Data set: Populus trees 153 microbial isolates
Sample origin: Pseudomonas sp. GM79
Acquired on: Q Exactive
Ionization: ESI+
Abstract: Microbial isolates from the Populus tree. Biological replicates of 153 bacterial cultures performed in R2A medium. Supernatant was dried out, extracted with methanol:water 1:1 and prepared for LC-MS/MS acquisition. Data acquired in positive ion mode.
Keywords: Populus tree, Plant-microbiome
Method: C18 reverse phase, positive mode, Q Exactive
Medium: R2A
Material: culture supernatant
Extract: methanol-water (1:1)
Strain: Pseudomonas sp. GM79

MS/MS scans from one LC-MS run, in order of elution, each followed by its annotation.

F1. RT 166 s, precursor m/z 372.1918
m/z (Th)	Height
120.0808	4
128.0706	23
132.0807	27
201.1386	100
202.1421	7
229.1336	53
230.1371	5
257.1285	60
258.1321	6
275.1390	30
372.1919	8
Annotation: Likely formula C20H25N3O4 ([M+H]+, ion C20H26N3O4+). Likely class: Carboxylic acids and derivatives.
Peak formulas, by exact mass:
m/z 128.0706 C6H10NO2+
m/z 132.0807 C9H10N+
m/z 201.1386 C13H17N2+
m/z 229.1336 C14H17N2O+
m/z 257.1285 C15H17N2O2+
m/z 275.1390 C15H19N2O3+
m/z 372.1919 precursor

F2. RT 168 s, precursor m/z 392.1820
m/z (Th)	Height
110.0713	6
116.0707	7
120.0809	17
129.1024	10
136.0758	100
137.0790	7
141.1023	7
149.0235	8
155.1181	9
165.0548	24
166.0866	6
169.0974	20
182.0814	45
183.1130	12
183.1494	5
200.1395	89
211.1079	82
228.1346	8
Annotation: Likely formula C19H25N3O6 ([M+H]+, ion C19H26N3O6+).
Peak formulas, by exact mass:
m/z 110.0713 C5H8N3+
m/z 116.0707 C5H10NO2+
m/z 136.0758 C8H10NO+
m/z 141.1023 C7H13N2O+
m/z 149.0235 C8H5O3+
m/z 155.1181 C8H15N2O+
m/z 165.0548 C9H9O3+
m/z 166.0866 C9H12NO2+
m/z 169.0974 C8H13N2O2+
m/z 182.0814 C9H12NO3+
m/z 183.1130 C9H15N2O2+
m/z 183.1494 C10H19N2O+
m/z 200.1395 C9H18N3O2+
m/z 211.1079 C10H15N2O3+
m/z 228.1346 C10H18N3O3+

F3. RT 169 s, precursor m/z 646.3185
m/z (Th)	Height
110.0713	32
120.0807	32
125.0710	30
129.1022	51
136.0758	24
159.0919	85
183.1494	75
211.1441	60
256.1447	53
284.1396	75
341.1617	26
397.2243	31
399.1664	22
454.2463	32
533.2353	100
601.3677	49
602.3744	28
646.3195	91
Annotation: Likely formula C30H43N7O9 ([M+H]+, ion C30H44N7O9+).
Peak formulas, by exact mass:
m/z 110.0713 C5H8N3+
m/z 125.0710 C6H9N2O+
m/z 136.0758 C8H10NO+
m/z 159.0919 C10H11N2+
m/z 183.1494 C10H19N2O+
m/z 211.1441 C11H19N2O2+
m/z 256.1447 C15H18N3O+
m/z 284.1396 C16H18N3O2+
m/z 341.1617 C18H21N4O3+
m/z 397.2243 C22H29N4O3+
m/z 454.2463 C24H32N5O4+
m/z 533.2353 C24H33N6O8+
m/z 646.3195 precursor

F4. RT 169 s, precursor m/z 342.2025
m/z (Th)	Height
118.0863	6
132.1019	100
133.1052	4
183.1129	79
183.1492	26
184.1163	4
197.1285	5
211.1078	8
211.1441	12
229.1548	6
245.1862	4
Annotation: Likely formula C16H27N3O5 ([M+H]+, ion C16H28N3O5+).
Peak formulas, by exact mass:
m/z 118.0863 C5H12NO2+
m/z 132.1019 C6H14NO2+
m/z 183.1129 C9H15N2O2+
m/z 183.1492 C10H19N2O+
m/z 197.1285 C10H17N2O2+
m/z 211.1078 C10H15N2O3+
m/z 211.1441 C11H19N2O2+
m/z 229.1548 C11H21N2O3+

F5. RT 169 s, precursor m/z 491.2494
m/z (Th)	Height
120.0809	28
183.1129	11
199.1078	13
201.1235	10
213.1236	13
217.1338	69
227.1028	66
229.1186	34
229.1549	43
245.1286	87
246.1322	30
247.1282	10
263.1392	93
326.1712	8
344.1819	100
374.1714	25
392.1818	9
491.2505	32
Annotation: Likely formula C24H34N4O7 ([M+H]+, ion C24H35N4O7+). Likely class: Polypeptides.
Peak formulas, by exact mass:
m/z 183.1129 C9H15N2O2+
m/z 199.1078 C9H15N2O3+
m/z 201.1235 C9H17N2O3+
m/z 213.1236 C10H17N2O3+
m/z 217.1338 C13H17N2O+
m/z 227.1028 C10H15N2O4+
m/z 229.1186 C10H17N2O4+
m/z 229.1549 C11H21N2O3+
m/z 245.1286 C14H17N2O2+
m/z 247.1282 C10H19N2O5+
m/z 263.1392 C14H19N2O3+
m/z 326.1712 C15H24N3O5+
m/z 344.1819 C15H26N3O6+
m/z 374.1714 C19H24N3O5+
m/z 392.1818 C19H26N3O6+
m/z 491.2505 precursor
Possible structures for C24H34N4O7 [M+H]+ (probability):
CC(C)C(NC(=O)C(CCC(=O)O)NC(=O)C1CCCN1C(=O)C(N)Cc1ccccc1)C(=O)O (in silico) (0.23)
none of these (0.77)

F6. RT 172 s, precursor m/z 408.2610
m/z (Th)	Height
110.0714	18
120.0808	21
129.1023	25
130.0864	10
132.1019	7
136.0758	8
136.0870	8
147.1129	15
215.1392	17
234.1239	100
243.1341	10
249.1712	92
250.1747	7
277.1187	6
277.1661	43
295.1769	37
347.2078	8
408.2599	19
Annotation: Tentative composition C20H34N5O4+.
Peak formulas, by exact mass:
m/z 110.0714 C5H8N3+
m/z 130.0864 C6H12NO2+
m/z 132.1019 C6H14NO2+
m/z 136.0758 C8H10NO+
m/z 136.0870 C7H10N3+
m/z 147.1129 C6H15N2O2+
m/z 215.1392 C10H19N2O3+
m/z 234.1239 C12H16N3O2+
m/z 243.1341 C11H19N2O4+
m/z 249.1712 C13H21N4O+
m/z 277.1187 C14H17N2O4+
m/z 277.1661 C14H21N4O2+
m/z 295.1769 C14H23N4O3+
m/z 347.2078 C18H27N4O3+
m/z 408.2599 precursor

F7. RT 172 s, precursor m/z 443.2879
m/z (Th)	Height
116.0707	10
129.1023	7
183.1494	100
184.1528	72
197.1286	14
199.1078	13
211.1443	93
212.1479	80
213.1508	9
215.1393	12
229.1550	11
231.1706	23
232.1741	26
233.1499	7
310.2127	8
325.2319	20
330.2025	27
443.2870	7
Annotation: Likely formula C21H38N4O6 ([M+H]+, ion C21H39N4O6+). Likely class: Polypeptides.
Peak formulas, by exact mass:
m/z 116.0707 C5H10NO2+
m/z 183.1494 C10H19N2O+
m/z 197.1286 C10H17N2O2+
m/z 199.1078 C9H15N2O3+
m/z 211.1443 C11H19N2O2+
m/z 215.1393 C10H19N2O3+
m/z 229.1550 C11H21N2O3+
m/z 231.1706 C11H23N2O3+
m/z 233.1499 C10H21N2O4+
m/z 310.2127 C16H28N3O3+
m/z 330.2025 C15H28N3O5+
m/z 443.2870 precursor

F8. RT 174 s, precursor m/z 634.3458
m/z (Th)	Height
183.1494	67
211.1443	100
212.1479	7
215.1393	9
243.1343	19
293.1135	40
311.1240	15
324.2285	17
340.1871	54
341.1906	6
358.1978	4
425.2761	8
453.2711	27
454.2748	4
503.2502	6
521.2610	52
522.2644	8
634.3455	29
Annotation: Likely formula C31H47N5O9 ([M+H]+, ion C31H48N5O9+).
Peak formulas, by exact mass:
m/z 183.1494 C10H19N2O+
m/z 211.1443 C11H19N2O2+
m/z 215.1393 C10H19N2O3+
m/z 243.1343 C11H19N2O4+
m/z 293.1135 C14H17N2O5+
m/z 311.1240 C14H19N2O6+
m/z 324.2285 C17H30N3O3+
m/z 340.1871 C16H26N3O5+
m/z 358.1978 C16H28N3O6+
m/z 453.2711 C22H37N4O6+
m/z 503.2502 C25H35N4O7+
m/z 521.2610 C25H37N4O8+
m/z 634.3455 precursor
